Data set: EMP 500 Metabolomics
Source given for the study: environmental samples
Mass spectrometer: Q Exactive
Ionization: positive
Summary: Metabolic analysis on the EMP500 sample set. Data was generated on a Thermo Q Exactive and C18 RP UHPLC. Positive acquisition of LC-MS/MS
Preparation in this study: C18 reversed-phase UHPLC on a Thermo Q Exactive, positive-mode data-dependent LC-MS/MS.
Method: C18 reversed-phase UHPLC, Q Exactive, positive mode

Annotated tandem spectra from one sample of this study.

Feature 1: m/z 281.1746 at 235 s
57.070 424 C4H9+
135.117 102 C10H15+
137.096 90 C9H13O+
151.112 143 C10H15O+
163.112 286 C11H15O+
179.107 300 C11H15O2+
207.102 176 C12H15O3+ (C4H10O lost)
225.113 999 C12H17O4+ (C4H8 lost)
235.170 116 C15H23O2+ (CH2O2 lost)
281.175 230 C16H25O4+ precursor
Best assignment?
Ion formula C16H25O4+; adduct and structure open.

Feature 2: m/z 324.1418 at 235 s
57.070 164 C4H9+
81.070 197 C6H9+
115.039 137 C5H7O3+
123.117 612 C9H15+
139.112 51 C9H15O+
155.032 999 C5H8NaO4+
167.107 156 C10H15O2+
277.141 658
278.145 51
324.142 287 C14H23NNaO6+ precursor
Which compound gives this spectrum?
Likely formula C14H23NO6 ([M+Na]+, ion C14H23NNaO6+). Likely class: Fatty Acyls.

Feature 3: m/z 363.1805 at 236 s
57.070 999 C4H9+
191.107 47 C12H15O2+
219.102 135 C13H15O3+
221.081 353 C12H13O4+
261.112 60 C15H17O4+
263.091 926 C14H15O5+
264.095 69
275.164 118 C17H23O3+ (C3H4O3 lost)
279.123 52 C15H19O5+ (C5H8O lost)
363.181 304 C20H27O6+ precursor
Identity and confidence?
Likely formula C20H26O6 ([M+H]+, ion C20H27O6+).

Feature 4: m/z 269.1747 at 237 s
109.101 211 C8H13+
135.081 112 C9H11O+
137.096 91 C9H13O+
139.076 123 C8H11O2+
149.133 129 C11H17+
151.148 126 C11H19+
167.143 88 C11H19O+
193.159 91 C13H21O+ (C2H4O3 lost)
195.138 999 C12H19O2+ (C3H6O2 lost)
269.174 108 C15H25O4+ precursor
What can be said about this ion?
Likely formula C15H24O4 ([M+H]+, ion C15H25O4+).

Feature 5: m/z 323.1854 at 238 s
57.070 221 C4H9+
123.081 148 C8H11O+
127.076 123 C7H11O2+
149.096 58 C10H13O+
151.112 95 C10H15O+
193.123 42 C12H17O2+
221.118 999 C13H17O3+
222.121 75
267.123 48 C14H19O5+ (C4H8 lost)
305.176 56 C18H25O4+ (H2O lost)
What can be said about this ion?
Ion formula C18H27O5+; adduct and structure open.

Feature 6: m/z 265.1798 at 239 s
57.070 999 C4H9+
107.049 166 C7H7O+
135.044 158 C8H7O2+
153.055 791 C8H9O3+
179.107 338 C11H15O2+ (C5H10O lost)
191.107 145 C12H15O2+ (C4H10O lost)
205.123 189 C13H17O2+ (C3H8O lost)
209.118 673 C12H17O3+ (C4H8 lost)
247.170 204 C16H23O2+ (H2O lost)
265.181 483 C16H25O3+ precursor
Best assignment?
Ion formula C16H25O3+; adduct and structure open.

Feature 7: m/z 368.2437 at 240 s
57.070 440 C4H9+
101.071 188
127.076 182 C7H11O2+
179.107 105 C11H15O2+
197.118 130 C11H17O3+
221.118 147 C13H17O3+
249.113 150
277.180 100 C17H25O3+ (C3H9NO2 lost)
305.175 999 C18H25O4+ (C2H9NO lost)
306.178 138
Identity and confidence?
Likely formula C20H30O5 ([M+NH4]+, ion C20H34NO5+).

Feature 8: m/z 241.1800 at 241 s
57.070 411 C4H9+
69.070 76 C5H9+
97.101 61 C7H13+
121.101 83 C9H13+
139.112 105 C9H15O+
167.107 291 C10H15O2+ (C4H10O lost)
185.117 76 C10H17O3+ (C4H8 lost)
223.170 999 C14H23O2+ (H2O lost)
224.173 83
241.181 148 C14H25O3+ precursor
What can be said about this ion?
Likely formula C14H24O3 ([M+H]+, ion C14H25O3+).

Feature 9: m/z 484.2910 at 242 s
57.070 999 C4H9+
97.065 351 C6H9O+
191.107 494 C12H15O2+
193.050 227 C10H9O4+
195.138 672 C12H19O2+
203.107 217 C13H15O2+
249.112 360 C14H17O4+
305.174 203 C18H25O4+
333.170 545
351.181 184 C19H27O6+
Annotation?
Likely formula C25H38O8 ([M+NH4]+, ion C25H42NO8+).

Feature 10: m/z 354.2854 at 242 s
57.070 41 C4H9+
59.050 191 C3H7O+
87.044 106 C4H7O2+
101.096 45 C6H13O+
103.076 999 C5H11O2+
119.071 40
Identity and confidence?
Likely formula C17H36O6 ([M+NH4]+, ion C17H40NO6+).
Ranked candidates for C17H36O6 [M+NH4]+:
CCCCOCCOCCOCOCCOCCOCCCC, p=0.42
other, p=0.58

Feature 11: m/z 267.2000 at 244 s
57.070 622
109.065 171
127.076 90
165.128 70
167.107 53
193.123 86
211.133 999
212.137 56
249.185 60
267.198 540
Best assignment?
No annotation.

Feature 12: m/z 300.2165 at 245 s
57.070 999 C4H9+
99.081 152 C6H11O+
111.044 237 C6H7O2+
129.055 115 C6H9O3+
167.107 358 C10H15O2+
171.065 82 C8H11O4+
181.123 587 C11H17O2+
217.123 77
227.128 322 C12H19O4+ (C4H11N lost)
283.168 120
Best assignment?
Likely formula C16H26O4 ([M+NH4]+, ion C16H30NO4+).
